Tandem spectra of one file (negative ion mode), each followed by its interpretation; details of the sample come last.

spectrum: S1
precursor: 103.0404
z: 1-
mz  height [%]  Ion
59.0138  100  C2H3O2- loss of C2H4O
78.9995  4
103.0403  5  precursor
Call: The ion is C4H7O3-. Confidence 0.99. Elutes at 1293 s. CE 37.

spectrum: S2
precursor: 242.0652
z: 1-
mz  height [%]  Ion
75.0089  7  C2H3O3-
102.0562  100  C4H8NO2-
150.0931  6
170.0437  31  C5H9NNaO4- loss of C3H4O2
174.0778  37  C7H12NO4- loss of CHNaO2
216.8768  6
Call: Ion C8H13NNaO6-, likely [M-H+HCOONa]- of C7H13NO4; structure open. This ion alone may not settle the call. Confidence 0.92. Elutes at 1298 s. CE 37.

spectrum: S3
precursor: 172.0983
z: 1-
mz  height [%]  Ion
75.0090  5  C2H3O3- loss of C6H11N
102.0563  100  C4H8NO2- loss of C4H6O
Call: Ion C8H14NO3-, likely [M-H]- of C8H15NO3; structure open. Confidence 0.98. Elutes at 1303 s. CE 37.

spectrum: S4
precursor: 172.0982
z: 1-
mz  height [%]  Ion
57.0346  7  C3H5O-
70.9375  9
70.9418  18
84.0823  48  C5H10N- loss of C3H4O3
85.0297  100  C4H5O2- loss of C4H9NO
86.0615  26  C4H8NO- loss of C4H6O2
172.0982  91  precursor
Call: The ion is C8H14NO3-. Confidence 1.00. Elutes at 1311 s. CE 37.

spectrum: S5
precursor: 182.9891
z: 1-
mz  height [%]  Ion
68.9960  65  CF3-
112.9860  100  C2F3O2- loss of CHF3
Call: The ion is C3HF6O2-. Confidence 1.00. Elutes at 1321 s. CE 37.

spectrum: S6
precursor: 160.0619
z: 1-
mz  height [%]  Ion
59.0138  100  C2H3O2-
61.9884  5
71.0203  25
74.0249  25  C2H4NO2- loss of C4H6O2
85.0297  16  C4H5O2- loss of C2H5NO2
Call: The ion is C6H10NO4-. Confidence 1.00. Elutes at 1322 s. CE 37.

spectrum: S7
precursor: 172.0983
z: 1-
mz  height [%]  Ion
75.0088  5  C2H3O3- loss of C6H11N
102.0563  100  C4H8NO2- loss of C4H6O
Call: Ion C8H14NO3-, likely [M-H]- of C8H15NO3; structure open. Likely class: Carboxylic acids and derivatives. Confidence 0.98. Elutes at 1327 s. CE 37.

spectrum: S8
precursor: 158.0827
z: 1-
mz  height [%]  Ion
72.0457  100  C3H6NO- loss of C4H6O2
114.0926  19  C6H12NO- loss of CO2
116.0731  17
158.0820  30  precursor
Call: Ion C7H12NO3-, likely [M-H]- of C7H13NO3; structure open. Confidence 0.94. Elutes at 1330 s. CE 37.
Chance of each structure for C7H13NO3 [M-H]-: C2:0 N-Acyl 5-aminovaleric acid, CC(=O)NCCCCC(=O)O (0.38); 3-[acetyl(methyl)amino]-2-methylpropanoic acid, CC(=O)N(C)CC(C)C(=O)O (0.04); none of these (0.58)

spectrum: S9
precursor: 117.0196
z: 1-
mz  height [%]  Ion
73.0296  100  C3H5O2- loss of CO2
87.8694  22
105.8878  20
Call: Ion C4H5O4-, likely [M-H]- of C4H6O4; structure open. Confidence 0.92. Elutes at 1334 s. CE 37.
Chance of each structure for C4H6O4 [M-H]-: Succinic acid, O=C(O)CCC(=O)O (0.41); Methylmalonic acid, CC(C(=O)O)C(=O)O (0.05); none of these (0.54)

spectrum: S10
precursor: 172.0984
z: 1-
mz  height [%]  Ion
57.0346  8  C3H5O-
84.0821  35  C5H10N- loss of C3H4O3
85.0298  100  C4H5O2- loss of C4H9NO
86.0616  21  C4H8NO- loss of C4H6O2
117.1273  4
128.0732  4
157.0041  4
172.0987  87  precursor
Call: The ion is C8H14NO3-. Confidence 1.00. Elutes at 1335 s. CE 37.

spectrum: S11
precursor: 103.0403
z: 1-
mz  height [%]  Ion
59.0139  100  C2H3O2- loss of C2H4O
73.0927  7
103.0410  8  precursor
Call: The ion is C4H7O3-. Confidence 1.00. Elutes at 1342 s. CE 37.

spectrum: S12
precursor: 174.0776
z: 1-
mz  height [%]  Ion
102.0564  100  C4H8NO2- loss of C3H4O2
Call: Ion C7H12NO4-, likely [M-H]- of C7H13NO4; structure open. Likely class: Carboxylic acids and derivatives. Confidence 0.98. Elutes at 1353 s. CE 37.

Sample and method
Sample origin: Mus musculus
Instrument: Thermo Q Exactive Plus Orbitrap
Time: 60 min after glutamine
Genotype: wild type
Treatment: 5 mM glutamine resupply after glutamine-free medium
Material: primary hepatocytes
This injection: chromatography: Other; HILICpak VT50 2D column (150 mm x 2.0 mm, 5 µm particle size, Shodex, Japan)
Title: GLS2KO vs WT mouse hepatocytes
